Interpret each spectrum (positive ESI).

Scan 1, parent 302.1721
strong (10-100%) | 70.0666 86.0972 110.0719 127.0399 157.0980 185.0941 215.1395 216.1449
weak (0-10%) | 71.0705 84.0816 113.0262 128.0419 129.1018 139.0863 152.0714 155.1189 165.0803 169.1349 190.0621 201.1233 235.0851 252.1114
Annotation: Ion C13H24N3O5+, likely [M+H]+ of C13H23N3O5; structure open. Elutes at 30 s.
Fragment ions: 84.0816: C5H10N+; 86.0972: C5H12N+; 110.0719: C5H8N3+; 127.0399: C6H7O3+; 152.0714: C8H10NO2+; 155.1189: C8H15N2O+; 157.0980: C7H13N2O2+; 169.1349: C9H17N2O+; 185.0941: C8H13N2O3+; 201.1233: C9H17N2O3+; 215.1395: C10H19N2O3+ loss of C3H5NO2
Possible structures for C13H23N3O5 [M+H]+ (probability): 45% Ser-Pro-Val, CC(C)C(NC(=O)C1CCCN1C(=O)C(N)CO)C(=O)O; 55% none of these

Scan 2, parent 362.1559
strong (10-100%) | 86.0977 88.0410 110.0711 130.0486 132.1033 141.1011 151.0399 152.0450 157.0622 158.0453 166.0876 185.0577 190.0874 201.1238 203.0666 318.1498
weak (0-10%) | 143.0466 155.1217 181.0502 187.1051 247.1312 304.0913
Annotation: Ion C14H24N3O8+, likely [M+H]+ of C14H23N3O8; structure open. Elutes at 43 s.
Fragment ions: 86.0977: C5H12N+; 110.0711: C5H8N3+; 132.1033: C6H14NO2+; 143.0466: C5H7N2O3+; 151.0399: C8H7O3+; 157.0622: C6H9N2O3+; 158.0453: C6H8NO4+; 166.0876: C9H12NO2+; 181.0502: C9H9O4+; 185.0577: C7H9N2O4+; 190.0874: C11H12NO2+; 201.1238: C9H17N2O3+; 203.0666: C7H11N2O5+; 247.1312: C10H19N2O5+
Possible structures for C14H23N3O8 [M+H]+ (probability): 16% Asp-Asp-Ile, CCC(C)C(NC(=O)C(CC(=O)O)NC(=O)C(N)CC(=O)O)C(=O)O; 11% Asp-Asp-Leu, CC(C)CC(NC(=O)C(CC(=O)O)NC(=O)C(N)CC(=O)O)C(=O)O; 73% none of these

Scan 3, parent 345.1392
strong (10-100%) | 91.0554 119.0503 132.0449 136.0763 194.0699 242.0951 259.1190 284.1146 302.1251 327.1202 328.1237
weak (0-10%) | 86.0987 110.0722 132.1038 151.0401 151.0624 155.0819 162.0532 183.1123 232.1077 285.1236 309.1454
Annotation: Unknown. Elutes at 55 s.

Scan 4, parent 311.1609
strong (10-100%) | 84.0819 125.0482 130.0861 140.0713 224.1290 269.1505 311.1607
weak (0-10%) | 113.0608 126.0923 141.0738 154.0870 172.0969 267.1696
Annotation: Ion C15H23N2O5+, likely [M+H]+ of C15H22N2O5; structure open. Class: Carboxylic acids and derivatives. Elutes at 56 s.
Fragment ions: 84.0819: C5H10N+; 113.0608: C6H9O2+; 125.0482: C6H7NO2+•; 126.0923: C7H12NO+; 130.0861: C6H12NO2+; 140.0713: C7H10NO2+; 154.0870: C8H12NO2+; 172.0969: C8H14NO3+; 224.1290: C12H18NO3+ loss of C3H5NO2; 269.1505: C13H21N2O4+ loss of C2H2O; 311.1607: precursor
Possible structures for C15H22N2O5 [M+H]+ (probability): 7% COc1cn(CCCCC(NC(C)=O)C(=O)O)c(C)cc1=O (in silico); 3% CCc1c(O)c(=O)ccn1CCCCC(NC(C)=O)C(=O)O (in silico); 90% none of these

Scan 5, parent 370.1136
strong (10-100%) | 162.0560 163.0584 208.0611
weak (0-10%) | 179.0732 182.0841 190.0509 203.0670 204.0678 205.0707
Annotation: Ion C16H20NO9+, likely [M+H]+ of C16H19NO9; structure open. Elutes at 72 s.
Fragment ions: 162.0560: C9H8NO2+; 190.0509: C10H8NO3+; 204.0678: C11H10NO3+; 205.0707: C8H13O6+; 208.0611: C10H10NO4+

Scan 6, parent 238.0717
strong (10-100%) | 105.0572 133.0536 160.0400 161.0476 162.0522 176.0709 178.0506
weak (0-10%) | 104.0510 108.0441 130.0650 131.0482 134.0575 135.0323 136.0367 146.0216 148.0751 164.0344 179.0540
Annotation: Ion C11H12NO5+, likely [M+H]+ of C11H11NO5; structure open. Elutes at 80 s.
Fragment ions: 104.0510: C7H6N+; 105.0572: C7H7N+•; 108.0441: C6H6NO+; 130.0650: C9H8N+; 133.0536: C8H7NO+•; 160.0400: C9H6NO2+ loss of C2H6O3; 161.0476: C9H7NO2+•; 164.0344: C8H6NO3+ loss of C3H6O2; 176.0709: C10H10NO2+ loss of CH2O3; 178.0506: C9H8NO3+ loss of C2H4O2

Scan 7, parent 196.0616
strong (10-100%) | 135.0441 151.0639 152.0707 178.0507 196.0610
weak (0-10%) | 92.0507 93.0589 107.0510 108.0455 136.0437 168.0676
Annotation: Ion C9H10NO4+, likely [M+H]+ of C9H9NO4; structure open. Elutes at 87 s.
Fragment ions: 92.0507: C6H6N+; 108.0455: C6H6NO+ loss of C3H4O3; 135.0441: C8H7O2+ loss of CH3NO2; 151.0639: C8H9NO2+•; 152.0707: C8H10NO2+ loss of CO2; 178.0507: C9H8NO3+ loss of H2O; 196.0610: precursor

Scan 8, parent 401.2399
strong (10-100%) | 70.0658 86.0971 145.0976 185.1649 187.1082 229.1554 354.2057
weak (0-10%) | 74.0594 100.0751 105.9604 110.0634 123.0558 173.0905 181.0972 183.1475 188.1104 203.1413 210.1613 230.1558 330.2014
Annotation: Ion C18H33N4O6+, likely [M+H]+ of C18H32N4O6; structure open. Elutes at 118 s.
Fragment ions: 70.0658: C4H8N+; 86.0971: C5H12N+; 123.0558: C6H7N2O+; 145.0976: C6H13N2O2+; 181.0972: C9H13N2O2+; 185.1649: C10H21N2O+; 187.1082: C8H15N2O3+; 203.1413: C9H19N2O3+; 210.1613: C11H20N3O+; 229.1554: C11H21N2O3+; 354.2057: C17H28N3O5+ loss of CH5NO

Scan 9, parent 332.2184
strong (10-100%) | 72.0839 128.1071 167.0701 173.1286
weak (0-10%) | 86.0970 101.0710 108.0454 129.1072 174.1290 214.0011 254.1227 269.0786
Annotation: Ion C15H30N3O5+, likely [M+H]+ of C15H29N3O5; structure open. Class: Carboxylic acids and derivatives. Elutes at 123 s.
Fragment ions: 86.0970: C5H12N+; 101.0710: C4H9N2O+; 108.0454: C6H6NO+; 128.1071: C7H14NO+; 167.0701: C7H9N3O2+•; 173.1286: C8H17N2O2+

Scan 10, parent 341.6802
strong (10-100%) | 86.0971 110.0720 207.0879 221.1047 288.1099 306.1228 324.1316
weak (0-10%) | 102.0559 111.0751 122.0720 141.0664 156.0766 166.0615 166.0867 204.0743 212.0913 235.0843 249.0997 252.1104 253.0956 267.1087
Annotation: Unknown. Elutes at 137 s.

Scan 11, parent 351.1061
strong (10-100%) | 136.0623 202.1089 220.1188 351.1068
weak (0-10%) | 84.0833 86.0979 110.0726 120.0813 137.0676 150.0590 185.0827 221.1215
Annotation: Unassigned. Elutes at 141 s.

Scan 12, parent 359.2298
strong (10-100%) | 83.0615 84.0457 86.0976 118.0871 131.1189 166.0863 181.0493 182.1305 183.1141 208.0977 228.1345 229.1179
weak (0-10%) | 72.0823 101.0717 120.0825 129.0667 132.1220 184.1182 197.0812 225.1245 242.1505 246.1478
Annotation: Ion C16H31N4O5+, likely [M+H]+ of C16H30N4O5; structure open. Class: Carboxylic acids and derivatives. Elutes at 147 s.
Fragment ions: 83.0615: C4H7N2+; 84.0457: C4H6NO+; 86.0976: C5H12N+; 101.0717: C4H9N2O+; 118.0871: C5H12NO2+; 129.0667: C5H9N2O2+; 131.1189: C6H15N2O+; 166.0863: C9H12NO2+; 181.0493: C7H7N3O3+•; 182.1305: C9H16N3O+; 183.1141: C9H15N2O2+; 197.0812: C10H13O4+; 225.1245: C11H17N2O3+; 228.1345: C10H18N3O3+; 242.1505: C11H20N3O3+
Possible structures for C16H30N4O5 [M+H]+ (probability): 19% Ile-Gln-Val, CCC(C)C(N)C(=O)NC(CCC(N)=O)C(=O)NC(C(=O)O)C(C)C; 9% Leu-Gln-Val, CC(C)CC(N)C(=O)NC(CCC(N)=O)C(=O)NC(C(=O)O)C(C)C; 72% none of these

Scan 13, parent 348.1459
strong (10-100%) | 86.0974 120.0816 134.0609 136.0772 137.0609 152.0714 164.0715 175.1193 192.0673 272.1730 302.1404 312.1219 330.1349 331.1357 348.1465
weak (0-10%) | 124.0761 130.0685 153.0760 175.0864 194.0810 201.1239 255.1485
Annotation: Ion C18H22NO6+, likely [M+H]+ of C18H21NO6; structure open. Elutes at 155 s.
Fragment ions: 86.0974: C5H12N+; 120.0816: C8H10N+; 124.0761: C7H10NO+; 134.0609: C8H8NO+; 136.0772: C8H10NO+; 137.0609: C8H9O2+; 152.0714: C8H10NO2+; 164.0715: C9H10NO2+; 192.0673: C10H10NO3+; 302.1404: C17H20NO4+ loss of CH2O2; 330.1349: C18H20NO5+ loss of H2O; 348.1465: precursor

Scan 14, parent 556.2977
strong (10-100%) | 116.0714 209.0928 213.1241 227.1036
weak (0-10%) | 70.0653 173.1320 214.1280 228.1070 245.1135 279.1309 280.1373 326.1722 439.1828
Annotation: Ion C25H42N5O9+, likely [M+H]+ of C25H41N5O9; structure open. Elutes at 156 s.
Fragment ions: 70.0653: C4H8N+; 116.0714: C5H10NO2+; 209.0928: C10H13N2O3+; 213.1241: C10H17N2O3+; 227.1036: C10H15N2O4+; 279.1309: C9H19N4O6+; 326.1722: C15H24N3O5+; 439.1828: C19H27N4O8+
Possible structures for C25H41N5O9 [M+H]+ (probability): 21% CC(=O)NC(C(=O)NC(C(=O)NC(C(=O)N1CCCC1C(=O)N1CCCC1C(=O)O)C(C)C)C(C)O)C(C)O (in silico); 79% none of these

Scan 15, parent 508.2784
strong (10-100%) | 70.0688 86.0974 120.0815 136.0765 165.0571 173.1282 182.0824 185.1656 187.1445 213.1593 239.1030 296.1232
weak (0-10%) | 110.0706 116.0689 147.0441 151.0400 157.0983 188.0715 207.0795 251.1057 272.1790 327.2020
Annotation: Ion C24H38N5O7+, likely [M+H]+ of C24H37N5O7; structure open. Class: Polypeptides. Elutes at 157 s.
Fragment ions: 86.0974: C5H12N+; 120.0815: C8H10N+; 136.0765: C8H10NO+; 147.0441: C9H7O2+; 151.0400: C8H7O3+; 157.0983: C7H13N2O2+; 182.0824: C9H12NO3+; 185.1656: C10H21N2O+; 187.1445: C9H19N2O2+; 188.0715: C11H10NO2+; 296.1232: C8H18N5O7+
Possible structures for C24H37N5O7 [M+H]+ (probability): 8% CC(C)CC(N)C(=O)NC(C(=O)NCC(=O)NCC(=O)NC(Cc1ccc(O)cc1)C(=O)O)C(C)C (in silico); 3% CCC(C)C(N)C(=O)NC(C(=O)NCC(=O)NCC(=O)NC(Cc1ccc(O)cc1)C(=O)O)C(C)C (in silico); 89% none of these

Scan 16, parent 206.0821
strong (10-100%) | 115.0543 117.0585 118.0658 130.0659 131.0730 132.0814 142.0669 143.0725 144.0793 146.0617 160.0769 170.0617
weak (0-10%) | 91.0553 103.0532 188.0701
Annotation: Putatively Indolelactic acid (C11H11NO3, [M+H]+): O=C(O)C(O)Cc1c[nH]c2ccccc12 A positional isomer or stereoisomer could give the same spectrum. Elutes at 163 s.
Fragment ions: 91.0553: C7H7+; 115.0543: C9H7+ loss of C2H5NO3; 117.0585: C8H7N+•; 118.0658: C8H8N+ from *c1c[nH]c2ccccc12; 130.0659: C9H8N+ indolylmethyl (quinolinium); 131.0730: C9H9N+•; 132.0814: C9H10N+ from *Cc1c[nH]c2ccccc12; 146.0617: C9H8NO+ loss of C2H4O2; 160.0769: C10H10NO+ loss of CH2O2; 170.0617: C11H8NO+ loss of 2 H2O

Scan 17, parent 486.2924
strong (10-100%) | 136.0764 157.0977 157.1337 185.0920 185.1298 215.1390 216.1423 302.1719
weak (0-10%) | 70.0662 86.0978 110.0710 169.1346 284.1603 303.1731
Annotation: Ion C22H40N5O7+, likely [M+H]+ of C22H39N5O7; structure open. Class: Polypeptides. Elutes at 164 s.
Fragment ions: 70.0662: C4H8N+; 86.0978: C5H12N+; 110.0710: C5H8N3+; 136.0764: C8H10NO+; 157.0977: C7H13N2O2+; 157.1337: C8H17N2O+; 169.1346: C9H17N2O+; 185.1298: C9H17N2O2+; 302.1719: C13H24N3O5+
Possible structures for C22H39N5O7 [M+H]+ (probability): 9% CC(C)CC(N)C(=O)NC(C)C(=O)NC(CO)C(=O)N1CCCC1C(=O)NC(C(=O)O)C(C)C (in silico); 3% CC(C)CC(NC(=O)C(C)N)C(=O)NC(CO)C(=O)N1CCCC1C(=O)NC(C(=O)O)C(C)C (in silico); 88% none of these

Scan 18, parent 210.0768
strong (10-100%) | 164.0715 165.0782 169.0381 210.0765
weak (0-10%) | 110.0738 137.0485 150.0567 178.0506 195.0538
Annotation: Ion C10H12NO4+, likely [M+H]+ of C10H11NO4; structure open. Elutes at 165 s.
Fragment ions: 150.0567: C8H8NO2+ loss of C2H4O2; 164.0715: C9H10NO2+ loss of CH2O2; 169.0381: C7H7NO4+•; 178.0506: C9H8NO3+ loss of CH4O; 210.0765: precursor

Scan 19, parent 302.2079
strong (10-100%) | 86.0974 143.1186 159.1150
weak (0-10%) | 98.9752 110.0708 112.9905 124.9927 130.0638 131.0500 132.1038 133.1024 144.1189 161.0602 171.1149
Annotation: Ion C14H28N3O4+, likely [M+H]+ of C14H27N3O4; structure open. Elutes at 176 s.
Fragment ions: 86.0974: C5H12N+; 131.0500: C9H7O+; 133.1024: C10H13+; 143.1186: C7H15N2O+; 161.0602: C10H9O2+
Possible structures for C14H27N3O4 [M+H]+ (probability): 17% Gly-Ile-Ile, CCC(C)C(NC(=O)C(NC(=O)CN)C(C)CC)C(=O)O; 5% Gly-Leu-Ile, CCC(C)C(NC(=O)C(CC(C)C)NC(=O)CN)C(=O)O; 4% Gly-Ile-Leu, CCC(C)C(NC(=O)CN)C(=O)NC(CC(C)C)C(=O)O; 74% none of these

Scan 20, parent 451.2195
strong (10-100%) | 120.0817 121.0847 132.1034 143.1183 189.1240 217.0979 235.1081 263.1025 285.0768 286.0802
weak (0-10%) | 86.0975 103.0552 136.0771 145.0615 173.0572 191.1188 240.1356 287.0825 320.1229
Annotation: Ion C21H31N4O7+, likely [M+H]+ of C21H30N4O7; structure open. Elutes at 186 s.
Fragment ions: 86.0975: C5H12N+; 103.0552: C8H7+; 120.0817: C8H10N+; 132.1034: C6H14NO2+; 136.0771: C8H10NO+; 143.1183: C7H15N2O+; 145.0615: C5H9N2O3+; 173.0572: C6H9N2O4+; 189.1240: C8H17N2O3+; 191.1188: C11H15N2O+; 217.0979: C12H13N2O2+; 235.1081: C12H15N2O3+; 240.1356: C11H18N3O3+; 286.0802: C11H14N2O7+•
Possible structures for C21H30N4O7 [M+H]+ (probability): 15% CC(C)CC(NC(=O)CNC(=O)C(CC(=O)O)NC(=O)C(N)Cc1ccccc1)C(=O)O (in silico); 6% CCC(C)C(NC(=O)CNC(=O)C(CC(=O)O)NC(=O)C(N)Cc1ccccc1)C(=O)O (in silico); 79% none of these

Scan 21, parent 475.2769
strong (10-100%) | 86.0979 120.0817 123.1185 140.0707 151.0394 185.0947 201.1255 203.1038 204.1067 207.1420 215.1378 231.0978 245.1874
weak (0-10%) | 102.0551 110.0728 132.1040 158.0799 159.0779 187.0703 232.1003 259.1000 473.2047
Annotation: Ion C21H39N4O8+, likely [M+H]+ of C21H38N4O8; structure open. Elutes at 186 s.
Fragment ions: 86.0979: C5H12N+; 102.0551: C4H8NO2+; 110.0728: C5H8N3+; 120.0817: C8H10N+; 123.1185: C9H15+; 140.0707: C7H10NO2+; 151.0394: C8H7O3+; 159.0779: C6H11N2O3+; 185.0947: C11H11N3+•; 201.1255: C9H17N2O3+; 203.1038: C8H15N2O4+; 231.0978: C9H15N2O5+; 245.1874: C12H25N2O3+; 259.1000: C16H11N4+

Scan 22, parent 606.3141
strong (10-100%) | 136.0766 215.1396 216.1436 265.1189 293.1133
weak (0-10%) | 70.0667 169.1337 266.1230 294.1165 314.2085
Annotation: Composition C29H44N5O9+; not identified further. Class: Polypeptides. Elutes at 191 s.
Fragment ions: 136.0766: C8H10NO+; 169.1337: C9H17N2O+; 215.1396: C10H19N2O3+; 265.1189: C13H17N2O4+; 314.2085: C15H28N3O4+

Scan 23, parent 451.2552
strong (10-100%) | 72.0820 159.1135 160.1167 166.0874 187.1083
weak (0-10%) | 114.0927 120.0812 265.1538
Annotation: Ion C22H35N4O6+, likely [M+H]+ of C22H34N4O6; structure open. Elutes at 193 s.
Fragment ions: 72.0820: C4H10N+; 114.0927: C6H12NO+; 120.0812: C8H10N+; 159.1135: C7H15N2O2+; 166.0874: C9H12NO2+; 187.1083: C8H15N2O3+
Possible structures for C22H34N4O6 [M+H]+ (probability): 22% CC(C)C(NC(=O)C(N)CO)C(=O)NC(C(=O)NC(Cc1ccccc1)C(=O)O)C(C)C (in silico); 78% none of these

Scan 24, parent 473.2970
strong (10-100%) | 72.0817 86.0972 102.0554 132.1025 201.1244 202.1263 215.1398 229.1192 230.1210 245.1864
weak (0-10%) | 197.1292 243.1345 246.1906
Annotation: Composition C22H41N4O7+; not identified further. Elutes at 199 s.
Fragment ions: 72.0817: C4H10N+; 86.0972: C5H12N+; 102.0554: C4H8NO2+; 132.1025: C6H14NO2+; 197.1292: C10H17N2O2+; 201.1244: C9H17N2O3+; 215.1398: C10H19N2O3+; 229.1192: C10H17N2O4+; 243.1345: C11H19N2O4+; 245.1864: C12H25N2O3+

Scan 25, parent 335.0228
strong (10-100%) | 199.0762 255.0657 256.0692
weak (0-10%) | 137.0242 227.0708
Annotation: Ion C15H11O7S+, likely [M+H]+ of C15H10O7S; structure open. Class: Isoflavonoids. Elutes at 202 s.
Fragment ions: 137.0242: C7H5O3+; 199.0762: C13H11O2+; 227.0708: C14H11O3+; 255.0657: C15H11O4+ loss of SO3
Possible structures for C15H10O7S [M+H]+ (probability): 19% [3-(4-hydroxyphenyl)-4-oxochromen-7-yl] hydrogen sulfate, O=c1c(-c2ccc(O)cc2)coc2cc(OS(=O)(=O)O)ccc12; 12% Daidzein 4'-sulfate, O=c1c(-c2ccc(OS(=O)(=O)O)cc2)coc2cc(O)ccc12; 69% none of these

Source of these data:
Source: Mus musculus
Mass spectrometer: maXis
Study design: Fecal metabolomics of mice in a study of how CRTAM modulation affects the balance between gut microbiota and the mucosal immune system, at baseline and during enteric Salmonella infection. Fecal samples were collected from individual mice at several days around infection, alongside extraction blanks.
Sample: sex: female; method: C18 reverse phase, positive ESI, Bruker maXis Impact; treatment: Salmonella infection; material: feces; health: healthy; extract: 50% methanol; time: day 0
Title: SEED - Mouse Fecal Samples
Repository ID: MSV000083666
